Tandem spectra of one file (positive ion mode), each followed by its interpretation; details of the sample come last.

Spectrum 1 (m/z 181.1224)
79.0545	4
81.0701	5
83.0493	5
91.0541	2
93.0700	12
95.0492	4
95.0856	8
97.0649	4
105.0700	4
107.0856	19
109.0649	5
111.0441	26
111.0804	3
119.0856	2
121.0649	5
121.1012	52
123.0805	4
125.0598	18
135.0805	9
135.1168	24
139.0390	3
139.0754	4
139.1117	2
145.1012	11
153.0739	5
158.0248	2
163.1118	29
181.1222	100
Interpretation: Ion formula C11H17O2+; adduct and structure open. Class: Benzofurans. Elutes at 489 s.
Peaks: 79.0545 C6H7+ | 81.0701 C6H9+ | 83.0493 C5H7O+ (C6H10O lost) | 91.0541 C7H7+ (C4H10O2 lost) | 93.0700 C7H9+ (C4H8O2 lost) | 95.0492 C6H7O+ (C5H10O lost) | 95.0856 C7H11+ (C4H6O2 lost) | 97.0649 C6H9O+ (C5H8O lost) | 105.0700 C8H9+ (C3H8O2 lost) | 107.0856 C8H11+ (C3H6O2 lost) | 109.0649 C7H9O+ (C4H8O lost) | 111.0441 C6H7O2+ (C5H10 lost) | 111.0804 C7H11O+ (C4H6O lost) | 121.0649 C8H9O+ (C3H8O lost) | 121.1012 C9H13+ (C2H4O2 lost) | 123.0805 C8H11O+ (C3H6O lost) | 125.0598 C7H9O2+ (C4H8 lost) | 135.0805 C9H11O+ (C2H6O lost) | 135.1168 C10H15+ (CH2O2 lost) | 139.0754 C8H11O2+ (C3H6 lost) | 139.1117 C9H15O+ (C2H2O lost) | 145.1012 C11H13+ (2 H2O lost) | 163.1118 C11H15O+ (H2O lost) | 181.1222 C11H17O2+ precursor

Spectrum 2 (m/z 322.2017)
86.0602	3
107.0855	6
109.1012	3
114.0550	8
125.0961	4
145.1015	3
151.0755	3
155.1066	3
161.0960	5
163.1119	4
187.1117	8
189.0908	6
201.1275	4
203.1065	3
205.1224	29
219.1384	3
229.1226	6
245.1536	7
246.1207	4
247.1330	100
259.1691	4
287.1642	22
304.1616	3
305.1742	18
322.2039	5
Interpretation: Ion formula C18H28NO4+; adduct and structure open. Elutes at 490 s.
Peaks: 107.0855 C8H11+ | 125.0961 C8H13O+ | 161.0960 C11H13O+ | 163.1119 C11H15O+ | 187.1117 C13H15O+ | 189.0908 C12H13O2+ | 205.1224 C13H17O2+ | 229.1226 C15H17O2+ (C3H11NO2 lost) | 245.1536 C16H21O2+ (C2H7NO2 lost) | 247.1330 C15H19O3+ (C3H9NO lost) | 259.1691 C17H23O2+ (CH5NO2 lost) | 287.1642 C18H23O3+ (H2O + NH3 lost) | 305.1742 C18H25O4+ (NH3 lost) | 322.2039 C18H28NO4+ precursor

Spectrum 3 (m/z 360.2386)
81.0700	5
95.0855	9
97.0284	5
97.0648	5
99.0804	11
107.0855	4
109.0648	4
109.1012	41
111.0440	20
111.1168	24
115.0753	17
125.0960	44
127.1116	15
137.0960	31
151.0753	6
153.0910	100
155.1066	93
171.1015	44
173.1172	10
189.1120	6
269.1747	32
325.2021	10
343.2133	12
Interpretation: Ion formula C18H34NO6+; adduct and structure open. Elutes at 491 s.
Peaks: 81.0700 C6H9+ | 95.0855 C7H11+ | 97.0284 C5H5O2+ | 97.0648 C6H9O+ | 99.0804 C6H11O+ | 107.0855 C8H11+ | 109.0648 C7H9O+ | 109.1012 C8H13+ | 111.0440 C6H7O2+ | 111.1168 C8H15+ | 115.0753 C6H11O2+ | 125.0960 C8H13O+ | 127.1116 C8H15O+ | 137.0960 C9H13O+ | 151.0753 C9H11O2+ | 153.0910 C9H13O2+ | 155.1066 C9H15O2+ | 171.1015 C9H15O3+ | 173.1172 C9H17O3+ | 189.1120 C9H17O4+ | 269.1747 C15H25O4+ (C3H9NO2 lost)

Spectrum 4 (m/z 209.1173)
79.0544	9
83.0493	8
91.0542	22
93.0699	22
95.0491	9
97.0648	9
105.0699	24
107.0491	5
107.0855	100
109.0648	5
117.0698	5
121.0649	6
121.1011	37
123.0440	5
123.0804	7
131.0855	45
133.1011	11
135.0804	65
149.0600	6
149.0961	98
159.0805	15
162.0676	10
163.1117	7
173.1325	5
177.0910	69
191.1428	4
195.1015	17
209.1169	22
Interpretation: Ion formula C12H17O3+; adduct and structure open. Elutes at 493 s.
Peaks: 79.0544 C6H7+ | 83.0493 C5H7O+ | 91.0542 C7H7+ | 93.0699 C7H9+ | 95.0491 C6H7O+ | 97.0648 C6H9O+ | 105.0699 C8H9+ | 107.0491 C7H7O+ | 107.0855 C8H11+ | 109.0648 C7H9O+ | 117.0698 C9H9+ (C3H8O3 lost) | 121.0649 C8H9O+ (C4H8O2 lost) | 121.1011 C9H13+ (C3H4O3 lost) | 123.0440 C7H7O2+ (C5H10O lost) | 123.0804 C8H11O+ (C4H6O2 lost) | 131.0855 C10H11+ (C2H6O3 lost) | 133.1011 C10H13+ (C2H4O3 lost) | 135.0804 C9H11O+ (C3H6O2 lost) | 149.0600 C9H9O2+ (C3H8O lost) | 149.0961 C10H13O+ (C2H4O2 lost) | 159.0805 C11H11O+ (CH6O2 lost) | 163.1117 C11H15O+ (CH2O2 lost) | 177.0910 C11H13O2+ (CH4O lost) | 195.1015 C11H15O3+ (CH2 lost) | 209.1169 C12H17O3+ precursor

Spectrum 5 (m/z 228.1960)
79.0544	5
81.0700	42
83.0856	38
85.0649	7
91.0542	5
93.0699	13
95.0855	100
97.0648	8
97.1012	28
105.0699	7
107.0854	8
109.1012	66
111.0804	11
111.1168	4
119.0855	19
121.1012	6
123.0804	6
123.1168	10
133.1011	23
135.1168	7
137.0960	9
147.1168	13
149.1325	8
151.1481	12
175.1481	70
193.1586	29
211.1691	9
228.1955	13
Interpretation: Ion formula C13H26NO2+; adduct and structure open. Class: Fatty Acyls. Elutes at 494 s.
Peaks: 79.0544 C6H7+ | 81.0700 C6H9+ | 83.0856 C6H11+ | 85.0649 C5H9O+ | 91.0542 C7H7+ | 93.0699 C7H9+ | 95.0855 C7H11+ | 97.0648 C6H9O+ | 97.1012 C7H13+ | 105.0699 C8H9+ | 107.0854 C8H11+ | 109.1012 C8H13+ | 111.0804 C7H11O+ | 111.1168 C8H15+ | 119.0855 C9H11+ | 121.1012 C9H13+ | 123.0804 C8H11O+ | 123.1168 C9H15+ | 133.1011 C10H13+ (C3H13NO2 lost) | 135.1168 C10H15+ (C3H11NO2 lost) | 147.1168 C11H15+ (C2H11NO2 lost) | 149.1325 C11H17+ (C2H9NO2 lost) | 151.1481 C11H19+ (C2H7NO2 lost) | 175.1481 C13H19+ (2 H2O + NH3 lost) | 193.1586 C13H21O+ (H2O + NH3 lost) | 211.1691 C13H23O2+ (NH3 lost) | 228.1955 C13H26NO2+ precursor

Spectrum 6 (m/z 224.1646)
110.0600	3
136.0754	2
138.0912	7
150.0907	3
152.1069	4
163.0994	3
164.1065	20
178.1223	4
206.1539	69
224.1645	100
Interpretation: Ion C13H22NO2+, likely [M+H]+ of C13H21NO2; structure open. Elutes at 495 s.
Peaks: 138.0912 C8H12NO+ (C5H10O lost) | 152.1069 C9H14NO+ (C4H8O lost) | 164.1065 C10H14NO+ (C3H8O lost) | 178.1223 C11H16NO+ (C2H6O lost) | 206.1539 C13H20NO+ (H2O lost) | 224.1645 C13H22NO2+ precursor

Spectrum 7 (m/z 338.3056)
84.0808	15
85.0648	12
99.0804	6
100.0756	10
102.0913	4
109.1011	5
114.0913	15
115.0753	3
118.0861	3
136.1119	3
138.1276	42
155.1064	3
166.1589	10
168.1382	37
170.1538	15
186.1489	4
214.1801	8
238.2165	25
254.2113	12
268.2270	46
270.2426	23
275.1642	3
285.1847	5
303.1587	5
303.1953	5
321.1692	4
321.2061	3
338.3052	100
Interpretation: Ion formula C21H40NO2+; adduct and structure open. Elutes at 496 s.
Peaks: 84.0808 C5H10N+ | 85.0648 C5H9O+ | 99.0804 C6H11O+ | 100.0756 C5H10NO+ | 102.0913 C5H12NO+ | 109.1011 C8H13+ | 114.0913 C6H12NO+ | 115.0753 C6H11O2+ | 118.0861 C5H12NO2+ | 136.1119 C9H14N+ | 138.1276 C9H16N+ | 155.1064 C9H15O2+ | 166.1589 C11H20N+ | 168.1382 C10H18NO+ | 170.1538 C10H20NO+ | 186.1489 C10H20NO2+ | 214.1801 C12H24NO2+ | 238.2165 C15H28NO+ | 254.2113 C15H28NO2+ (C6H12 lost) | 268.2270 C16H30NO2+ (C5H10 lost) | 270.2426 C16H32NO2+ (C5H8 lost) | 338.3052 C21H40NO2+ precursor

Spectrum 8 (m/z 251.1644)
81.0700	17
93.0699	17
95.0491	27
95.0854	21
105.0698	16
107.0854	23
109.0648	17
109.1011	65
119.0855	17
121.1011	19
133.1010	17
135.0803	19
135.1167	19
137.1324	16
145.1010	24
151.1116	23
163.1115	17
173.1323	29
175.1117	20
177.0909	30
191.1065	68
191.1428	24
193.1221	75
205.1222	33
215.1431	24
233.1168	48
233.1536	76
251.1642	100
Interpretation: Ion formula C15H23O3+; adduct and structure open. Elutes at 496 s.
Peaks: 81.0700 C6H9+ | 93.0699 C7H9+ | 95.0491 C6H7O+ | 95.0854 C7H11+ | 105.0698 C8H9+ | 107.0854 C8H11+ | 109.0648 C7H9O+ | 109.1011 C8H13+ | 119.0855 C9H11+ | 121.1011 C9H13+ | 133.1010 C10H13+ | 135.0803 C9H11O+ | 135.1167 C10H15+ | 137.1324 C10H17+ | 145.1010 C11H13+ | 151.1116 C10H15O+ | 163.1115 C11H15O+ (C4H8O2 lost) | 173.1323 C13H17+ (C2H6O3 lost) | 175.1117 C12H15O+ (C3H8O2 lost) | 177.0909 C11H13O2+ (C4H10O lost) | 191.1065 C12H15O2+ (C3H8O lost) | 191.1428 C13H19O+ (C2H4O2 lost) | 193.1221 C12H17O2+ (C3H6O lost) | 205.1222 C13H17O2+ (C2H6O lost) | 215.1431 C15H19O+ (2 H2O lost) | 233.1536 C15H21O2+ (H2O lost) | 251.1642 C15H23O3+ precursor

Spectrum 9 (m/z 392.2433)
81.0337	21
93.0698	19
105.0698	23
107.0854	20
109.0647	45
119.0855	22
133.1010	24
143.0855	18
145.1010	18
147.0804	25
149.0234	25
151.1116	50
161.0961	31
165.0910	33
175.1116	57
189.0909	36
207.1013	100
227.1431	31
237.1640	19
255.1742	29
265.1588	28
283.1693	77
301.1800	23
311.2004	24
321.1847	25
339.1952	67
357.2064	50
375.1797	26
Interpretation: Ion C22H34NO5+, likely [M+NH4]+ of C22H30O5; structure open. Elutes at 498 s.
Peaks: 81.0337 C5H5O+ | 93.0698 C7H9+ | 105.0698 C8H9+ | 107.0854 C8H11+ | 109.0647 C7H9O+ | 119.0855 C9H11+ | 133.1010 C10H13+ | 143.0855 C11H11+ | 145.1010 C11H13+ | 147.0804 C10H11O+ | 149.0234 C8H5O3+ | 151.1116 C10H15O+ | 161.0961 C11H13O+ | 165.0910 C10H13O2+ | 175.1116 C12H15O+ | 189.0909 C12H13O2+ | 207.1013 C12H15O3+ | 227.1431 C16H19O+ | 255.1742 C18H23O+ | 265.1588 C19H21O+ | 283.1693 C19H23O2+ | 301.1800 C19H25O3+ (C3H9NO2 lost) | 311.2004 C21H27O2+ (CH7NO3 lost) | 321.1847 C22H25O2+ (H9NO3 lost) | 339.1952 C22H27O3+ (2 H2O + NH3 lost) | 357.2064 C22H29O4+ (H2O + NH3 lost)

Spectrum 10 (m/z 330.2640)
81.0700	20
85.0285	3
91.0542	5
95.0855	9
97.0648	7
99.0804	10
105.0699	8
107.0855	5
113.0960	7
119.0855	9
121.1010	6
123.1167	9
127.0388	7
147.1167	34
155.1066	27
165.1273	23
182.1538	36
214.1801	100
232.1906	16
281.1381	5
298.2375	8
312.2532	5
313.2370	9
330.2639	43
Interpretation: Ion formula C18H36NO4+; adduct and structure open. Class: Fatty Acyls. Elutes at 498 s.
Peaks: 81.0700 C6H9+ | 91.0542 C7H7+ | 95.0855 C7H11+ | 97.0648 C6H9O+ | 99.0804 C6H11O+ | 105.0699 C8H9+ | 107.0855 C8H11+ | 113.0960 C7H13O+ | 119.0855 C9H11+ | 121.1010 C9H13+ | 123.1167 C9H15+ | 127.0388 C6H7O3+ | 147.1167 C11H15+ | 155.1066 C9H15O2+ | 165.1273 C11H17O+ | 182.1538 C11H20NO+ | 214.1801 C12H24NO2+ | 232.1906 C12H26NO3+ (C6H10O lost) | 298.2375 C17H32NO3+ (CH4O lost) | 312.2532 C18H34NO3+ (H2O lost) | 313.2370 C18H33O4+ (NH3 lost) | 330.2639 C18H36NO4+ precursor

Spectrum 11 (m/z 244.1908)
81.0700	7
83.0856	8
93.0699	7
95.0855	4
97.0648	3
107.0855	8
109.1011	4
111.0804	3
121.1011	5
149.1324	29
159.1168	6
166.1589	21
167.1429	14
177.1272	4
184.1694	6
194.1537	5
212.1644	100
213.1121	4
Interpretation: Ion C13H26NO3+, likely [M+H]+ of C13H25NO3; structure open. Class: Fatty Acyls. Elutes at 499 s.
Peaks: 81.0700 C6H9+ | 83.0856 C6H11+ | 93.0699 C7H9+ | 107.0855 C8H11+ | 121.1011 C9H13+ | 149.1324 C11H17+ (C2H9NO3 lost) | 159.1168 C12H15+ (CH11NO3 lost) | 166.1589 C11H20N+ (C2H6O3 lost) | 167.1429 C11H19O+ (C2H7NO2 lost) | 177.1272 C12H17O+ (CH9NO2 lost) | 184.1694 C11H22NO+ (C2H4O2 lost) | 194.1537 C12H20NO+ (CH6O2 lost) | 212.1644 C12H22NO2+ (CH4O lost)

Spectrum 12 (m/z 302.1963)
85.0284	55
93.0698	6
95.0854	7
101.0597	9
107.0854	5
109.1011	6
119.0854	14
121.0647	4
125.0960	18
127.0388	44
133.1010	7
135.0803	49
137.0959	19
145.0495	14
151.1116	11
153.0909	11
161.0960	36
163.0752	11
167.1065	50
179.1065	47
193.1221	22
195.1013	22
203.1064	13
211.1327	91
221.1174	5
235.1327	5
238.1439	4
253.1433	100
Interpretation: Ion C15H28NO5+, likely [M+NH4]+ of C15H24O5; structure open. Elutes at 500 s.
Peaks: 85.0284 C4H5O2+ | 93.0698 C7H9+ | 95.0854 C7H11+ | 101.0597 C5H9O2+ | 107.0854 C8H11+ | 109.1011 C8H13+ | 119.0854 C9H11+ | 121.0647 C8H9O+ | 125.0960 C8H13O+ | 127.0388 C6H7O3+ | 133.1010 C10H13+ | 135.0803 C9H11O+ | 137.0959 C9H13O+ | 145.0495 C6H9O4+ | 151.1116 C10H15O+ | 153.0909 C9H13O2+ | 161.0960 C11H13O+ | 163.0752 C10H11O2+ | 167.1065 C10H15O2+ | 193.1221 C12H17O2+ | 203.1064 C13H15O2+ (C2H13NO3 lost) | 211.1327 C12H19O3+ (C3H9NO2 lost) | 221.1174 C13H17O3+ (C2H11NO2 lost) | 235.1327 C14H19O3+ (CH9NO2 lost) | 238.1439 C13H20NO3+ (C2H8O2 lost) | 253.1433 C14H21O4+ (CH7NO lost)

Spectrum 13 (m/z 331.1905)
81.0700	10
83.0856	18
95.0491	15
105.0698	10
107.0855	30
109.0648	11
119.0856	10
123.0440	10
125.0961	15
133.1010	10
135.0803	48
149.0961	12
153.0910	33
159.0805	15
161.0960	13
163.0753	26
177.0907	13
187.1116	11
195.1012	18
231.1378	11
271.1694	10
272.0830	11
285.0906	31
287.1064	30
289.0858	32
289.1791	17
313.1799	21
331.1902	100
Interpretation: Ion formula C20H27O4+; adduct and structure open. Elutes at 504 s.
Peaks: 81.0700 C6H9+ | 83.0856 C6H11+ | 95.0491 C6H7O+ | 105.0698 C8H9+ | 107.0855 C8H11+ | 109.0648 C7H9O+ | 119.0856 C9H11+ | 123.0440 C7H7O2+ | 125.0961 C8H13O+ | 133.1010 C10H13+ | 135.0803 C9H11O+ | 149.0961 C10H13O+ | 153.0910 C9H13O2+ | 159.0805 C11H11O+ | 161.0960 C11H13O+ | 163.0753 C10H11O2+ | 177.0907 C11H13O2+ | 187.1116 C13H15O+ | 195.1012 C11H15O3+ | 231.1378 C15H19O2+ | 271.1694 C18H23O2+ (C2H4O2 lost) | 289.1791 C18H25O3+ (C2H2O lost) | 313.1799 C20H25O3+ (H2O lost) | 331.1902 C20H27O4+ precursor

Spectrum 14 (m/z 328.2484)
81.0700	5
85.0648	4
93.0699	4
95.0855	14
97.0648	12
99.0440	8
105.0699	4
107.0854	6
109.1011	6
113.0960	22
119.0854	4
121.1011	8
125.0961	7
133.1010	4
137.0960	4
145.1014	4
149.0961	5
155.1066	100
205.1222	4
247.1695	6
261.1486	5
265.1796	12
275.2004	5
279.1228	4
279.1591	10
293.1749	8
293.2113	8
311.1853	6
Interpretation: Ion C18H34NO4+, likely [M+NH4]+ of C18H30O4; structure open. Elutes at 504 s.
Peaks: 81.0700 C6H9+ | 85.0648 C5H9O+ | 95.0855 C7H11+ | 97.0648 C6H9O+ | 99.0440 C5H7O2+ | 105.0699 C8H9+ | 107.0854 C8H11+ | 109.1011 C8H13+ | 113.0960 C7H13O+ | 121.1011 C9H13+ | 125.0961 C8H13O+ | 133.1010 C10H13+ | 137.0960 C9H13O+ | 149.0961 C10H13O+ | 155.1066 C9H15O2+ | 247.1695 C16H23O2+ (C2H11NO2 lost) | 265.1796 C16H25O3+ (C2H9NO lost) | 275.2004 C18H27O2+ (2 H2O + NH3 lost) | 293.2113 C18H29O3+ (H2O + NH3 lost)

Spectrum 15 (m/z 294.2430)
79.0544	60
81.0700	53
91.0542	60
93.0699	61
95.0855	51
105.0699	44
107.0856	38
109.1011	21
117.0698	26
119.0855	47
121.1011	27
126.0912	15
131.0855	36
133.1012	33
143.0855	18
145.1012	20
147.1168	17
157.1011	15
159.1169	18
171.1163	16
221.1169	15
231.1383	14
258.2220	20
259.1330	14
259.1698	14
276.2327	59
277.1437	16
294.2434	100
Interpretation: Ion formula C18H32NO2+; adduct and structure open. Elutes at 505 s.
Peaks: 79.0544 C6H7+ | 81.0700 C6H9+ | 91.0542 C7H7+ | 93.0699 C7H9+ | 95.0855 C7H11+ | 105.0699 C8H9+ | 107.0856 C8H11+ | 109.1011 C8H13+ | 117.0698 C9H9+ | 119.0855 C9H11+ | 121.1011 C9H13+ | 126.0912 C7H12NO+ | 131.0855 C10H11+ | 133.1012 C10H13+ | 143.0855 C11H11+ | 145.1012 C11H13+ | 147.1168 C11H15+ | 157.1011 C12H13+ | 159.1169 C12H15+ | 258.2220 C18H28N+ (2 H2O lost) | 276.2327 C18H30NO+ (H2O lost) | 294.2434 C18H32NO2+ precursor

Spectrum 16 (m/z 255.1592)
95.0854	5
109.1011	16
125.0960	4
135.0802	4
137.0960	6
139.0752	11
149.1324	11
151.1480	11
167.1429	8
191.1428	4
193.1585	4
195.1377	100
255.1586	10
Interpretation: Ion formula C14H23O4+; adduct and structure open. Elutes at 508 s.
Peaks: 95.0854 C7H11+ | 109.1011 C8H13+ | 137.0960 C9H13O+ | 139.0752 C8H11O2+ | 149.1324 C11H17+ | 151.1480 C11H19+ | 167.1429 C11H19O+ (C3H4O3 lost) | 191.1428 C13H19O+ (CH2O2 + H2O lost) | 193.1585 C13H21O+ (CH2O3 lost) | 195.1377 C12H19O2+ (C2H4O2 lost) | 255.1586 C14H23O4+ precursor

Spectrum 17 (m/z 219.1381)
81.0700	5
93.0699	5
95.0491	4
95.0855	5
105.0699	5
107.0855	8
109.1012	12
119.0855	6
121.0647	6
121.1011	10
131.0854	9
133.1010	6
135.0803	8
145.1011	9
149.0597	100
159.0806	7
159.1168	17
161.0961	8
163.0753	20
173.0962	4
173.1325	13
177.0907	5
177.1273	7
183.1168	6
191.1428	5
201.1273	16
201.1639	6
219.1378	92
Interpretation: Ion formula C14H19O2+; adduct and structure open. Elutes at 509 s.
Peaks: 81.0700 C6H9+ | 93.0699 C7H9+ | 95.0855 C7H11+ | 105.0699 C8H9+ | 107.0855 C8H11+ | 109.1012 C8H13+ | 119.0855 C9H11+ | 121.0647 C8H9O+ (C6H10O lost) | 121.1011 C9H13+ (C5H6O2 lost) | 131.0854 C10H11+ (C4H8O2 lost) | 133.1010 C10H13+ (C4H6O2 lost) | 135.0803 C9H11O+ (C5H8O lost) | 145.1011 C11H13+ (C3H6O2 lost) | 149.0597 C9H9O2+ (C5H10 lost) | 159.0806 C11H11O+ (C3H8O lost) | 159.1168 C12H15+ (C2H4O2 lost) | 161.0961 C11H13O+ (C3H6O lost) | 163.0753 C10H11O2+ (C4H8 lost) | 173.1325 C13H17+ (CH2O2 lost) | 177.0907 C11H13O2+ (C3H6 lost) | 177.1273 C12H17O+ (C2H2O lost) | 183.1168 C14H15+ (2 H2O lost) | 191.1428 C13H19O+ (CO lost) | 201.1273 C14H17O+ (H2O lost) | 219.1378 C14H19O2+ precursor

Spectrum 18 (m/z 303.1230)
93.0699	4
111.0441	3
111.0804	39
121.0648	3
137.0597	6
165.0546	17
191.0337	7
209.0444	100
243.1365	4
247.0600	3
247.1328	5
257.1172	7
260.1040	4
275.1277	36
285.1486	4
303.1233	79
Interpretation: Ion formula C17H19O5+; adduct and structure open. Elutes at 510 s.
Peaks: 93.0699 C7H9+ | 111.0804 C7H11O+ | 137.0597 C8H9O2+ | 165.0546 C9H9O3+ | 191.0337 C10H7O4+ | 209.0444 C10H9O5+ (C7H10 lost) | 247.1328 C15H19O3+ (C2O2 lost) | 257.1172 C16H17O3+ (CH2O2 lost) | 275.1277 C16H19O4+ (CO lost) | 303.1233 C17H19O5+ precursor

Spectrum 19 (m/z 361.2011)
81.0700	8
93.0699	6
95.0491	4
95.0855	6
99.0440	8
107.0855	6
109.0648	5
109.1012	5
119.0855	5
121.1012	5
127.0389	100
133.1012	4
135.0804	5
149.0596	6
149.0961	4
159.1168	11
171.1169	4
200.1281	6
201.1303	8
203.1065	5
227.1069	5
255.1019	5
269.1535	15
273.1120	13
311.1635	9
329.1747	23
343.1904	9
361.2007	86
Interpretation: Ion formula C21H29O5+; adduct and structure open. Elutes at 512 s.
Peaks: 81.0700 C6H9+ | 93.0699 C7H9+ | 95.0491 C6H7O+ | 95.0855 C7H11+ | 99.0440 C5H7O2+ | 107.0855 C8H11+ | 109.0648 C7H9O+ | 109.1012 C8H13+ | 119.0855 C9H11+ | 121.1012 C9H13+ | 127.0389 C6H7O3+ | 133.1012 C10H13+ | 135.0804 C9H11O+ | 149.0596 C9H9O2+ | 149.0961 C10H13O+ | 159.1168 C12H15+ | 171.1169 C13H15+ | 203.1065 C13H15O2+ | 227.1069 C15H15O2+ | 269.1535 C18H21O2+ (C3H8O3 lost) | 273.1120 C16H17O4+ (C5H12O lost) | 311.1635 C20H23O3+ (CH6O2 lost) | 329.1747 C20H25O4+ (CH4O lost) | 343.1904 C21H27O4+ (H2O lost) | 361.2007 C21H29O5+ precursor

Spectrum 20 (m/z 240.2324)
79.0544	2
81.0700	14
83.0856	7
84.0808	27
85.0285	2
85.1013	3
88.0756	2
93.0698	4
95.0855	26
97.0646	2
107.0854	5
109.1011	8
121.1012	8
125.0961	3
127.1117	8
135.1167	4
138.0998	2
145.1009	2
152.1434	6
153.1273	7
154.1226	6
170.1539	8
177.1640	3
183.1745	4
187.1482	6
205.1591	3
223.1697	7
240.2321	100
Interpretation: Ion formula C15H30NO+; adduct and structure open. Elutes at 514 s.
Peaks: 79.0544 C6H7+ | 81.0700 C6H9+ | 83.0856 C6H11+ | 84.0808 C5H10N+ | 85.1013 C6H13+ | 88.0756 C4H10NO+ | 93.0698 C7H9+ | 95.0855 C7H11+ | 97.0646 C6H9O+ | 107.0854 C8H11+ | 109.1011 C8H13+ | 121.1012 C9H13+ | 125.0961 C8H13O+ | 127.1117 C8H15O+ | 152.1434 C10H18N+ (C5H12O lost) | 153.1273 C10H17O+ (C5H13N lost) | 154.1226 C9H16NO+ (C6H14 lost) | 170.1539 C10H20NO+ (C5H10 lost) | 177.1640 C13H21+ (C2H9NO lost) | 183.1745 C12H23O+ (C3H7N lost) | 240.2321 C15H30NO+ precursor

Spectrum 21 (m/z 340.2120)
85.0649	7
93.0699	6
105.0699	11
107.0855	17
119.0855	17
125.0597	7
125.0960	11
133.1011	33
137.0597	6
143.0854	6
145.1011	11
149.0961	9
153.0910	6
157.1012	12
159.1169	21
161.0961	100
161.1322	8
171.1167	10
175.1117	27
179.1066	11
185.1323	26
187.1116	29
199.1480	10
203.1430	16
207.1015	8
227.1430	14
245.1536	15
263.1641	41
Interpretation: Ion formula C18H30NO5+; adduct and structure open. Elutes at 515 s.
Peaks: 85.0649 C5H9O+ | 93.0699 C7H9+ | 105.0699 C8H9+ | 107.0855 C8H11+ | 119.0855 C9H11+ | 125.0597 C7H9O2+ | 125.0960 C8H13O+ | 133.1011 C10H13+ | 137.0597 C8H9O2+ | 143.0854 C11H11+ | 145.1011 C11H13+ | 149.0961 C10H13O+ | 153.0910 C9H13O2+ | 157.1012 C12H13+ | 159.1169 C12H15+ | 161.0961 C11H13O+ | 161.1322 C12H17+ | 171.1167 C13H15+ | 175.1117 C12H15O+ | 179.1066 C11H15O2+ | 185.1323 C14H17+ | 187.1116 C13H15O+ | 199.1480 C15H19+ | 203.1430 C14H19O+ | 207.1015 C12H15O3+ | 227.1430 C16H19O+ | 245.1536 C16H21O2+ (C2H9NO3 lost) | 263.1641 C16H23O3+ (C2H7NO2 lost)

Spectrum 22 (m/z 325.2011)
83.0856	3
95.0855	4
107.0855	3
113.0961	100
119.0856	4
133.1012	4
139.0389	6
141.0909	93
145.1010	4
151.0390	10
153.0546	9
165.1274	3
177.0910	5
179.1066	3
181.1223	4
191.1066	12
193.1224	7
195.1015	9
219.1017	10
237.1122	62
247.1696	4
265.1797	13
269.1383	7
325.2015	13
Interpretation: Ion formula C18H29O5+; adduct and structure open. Elutes at 516 s.
Peaks: 113.0961 C7H13O+ | 139.0389 C7H7O3+ | 141.0909 C8H13O2+ | 151.0390 C8H7O3+ | 153.0546 C8H9O3+ | 177.0910 C11H13O2+ | 181.1223 C11H17O2+ | 191.1066 C12H15O2+ | 193.1224 C12H17O2+ | 195.1015 C11H15O3+ | 237.1122 C13H17O4+ (C5H12O lost) | 247.1696 C16H23O2+ (C2H6O3 lost) | 265.1797 C16H25O3+ (C2H4O2 lost) | 269.1383 C14H21O5+ (C4H8 lost) | 325.2015 C18H29O5+ precursor

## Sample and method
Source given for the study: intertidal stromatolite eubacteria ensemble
MS platform: Q Exactive
Sample: material: pool water (dissolved organic matter); site: S9; method: C18 reverse phase, positive ESI, Q Exactive; extract: methanol (100%); setting: marine water
Title: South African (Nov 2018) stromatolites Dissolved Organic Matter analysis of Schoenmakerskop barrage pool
